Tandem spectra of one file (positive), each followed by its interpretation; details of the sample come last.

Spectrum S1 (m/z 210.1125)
83.050, 139 = C5H7O+
85.029, 339 = C4H5O2+
85.065, 75 = C5H9O+
87.045, 277 = C4H7O2+
99.045, 187 = C5H7O2+
101.024, 58 = C4H5O3+
101.060, 55 = C5H9O2+
111.044, 77 = C6H7O2+ (loss of C5H9NO)
115.039, 40 = C5H7O3+ (loss of C6H9N)
115.076, 65 = C6H11O2+ (loss of C5H5NO)
129.055, 72 = C6H9O3+ (loss of C5H7N)
136.076, 815 = C8H10NO+ (loss of C3H6O2)
143.034, 57
143.070, 104 = C7H11O3+ (loss of C4H5N)
161.081, 111
178.086, 41 = C10H12NO2+ (loss of CH4O)
192.102, 145 = C11H14NO2+ (loss of H2O)
210.113, 1000 = C11H16NO3+ (precursor)
Ion formula C11H16NO3+; adduct and structure open. Elutes at 61 s.

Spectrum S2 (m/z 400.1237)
85.029, 313 = C4H5O2+
99.044, 304 = C5H7O2+
111.044, 365 = C6H7O2+
127.039, 344 = C6H7O3+
155.034, 1000 = C7H7O4+
169.050, 754 = C8H9O4+
173.045, 295 = C7H9O5+
187.061, 217 = C8H11O5+
301.107, 211
319.088, 229
319.119, 238
329.102, 179
337.094, 237 = C16H17O8+ (loss of CH5NO2)
347.076, 190 = C17H15O8+ (loss of 2 H2O + NH3)
347.113, 333
365.088, 448 = C17H17O9+ (loss of H2O + NH3)
365.126, 393
383.101, 240
Tentative composition C17H22NO10+. Elutes at 123 s.

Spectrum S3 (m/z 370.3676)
81.070, 160 = C6H9+
83.086, 249 = C6H11+
93.071, 64 = C7H9+
95.086, 182 = C7H11+
97.102, 238 = C7H13+
100.076, 71 = C5H10NO+
107.086, 72 = C8H11+
109.101, 109 = C8H13+
111.081, 68 = C7H11O+
111.117, 107 = C8H15+
114.092, 81 = C6H12NO+
121.102, 136 = C9H13+
123.117, 60 = C9H15+
135.117, 138 = C10H15+
149.133, 126 = C11H17+
303.305, 214 = C22H39+ (loss of CH9NO2)
321.315, 314 = C22H41O+ (loss of CH7NO)
338.342, 1000 = C22H44NO+ (loss of CH4O)
C23H48NO2+; most likely C23H47NO2 as [M+H]+. No structure assigned. Elutes at 731 s.

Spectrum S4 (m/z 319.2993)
79.055, 100 = C6H7+
81.071, 639 = C6H9+
83.086, 73 = C6H11+
93.071, 110 = C7H9+
95.086, 666 = C7H11+
107.086, 64 = C8H11+
109.102, 471 = C8H13+
119.086, 81 = C9H11+
121.101, 178 = C9H13+
123.117, 208 = C9H15+
133.101, 99 = C10H13+
135.117, 114 = C10H15+
147.117, 89 = C11H15+
149.133, 82 = C11H17+
165.165, 63 = C12H21+
175.149, 90 = C13H19+
301.288, 195
319.300, 1000 = C22H39O+ (precursor)
Ion formula C22H39O+; adduct and structure open. Elutes at 737 s.

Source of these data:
Source given for the study: environmental samples
Mass spectrometer: Q Exactive
Preparation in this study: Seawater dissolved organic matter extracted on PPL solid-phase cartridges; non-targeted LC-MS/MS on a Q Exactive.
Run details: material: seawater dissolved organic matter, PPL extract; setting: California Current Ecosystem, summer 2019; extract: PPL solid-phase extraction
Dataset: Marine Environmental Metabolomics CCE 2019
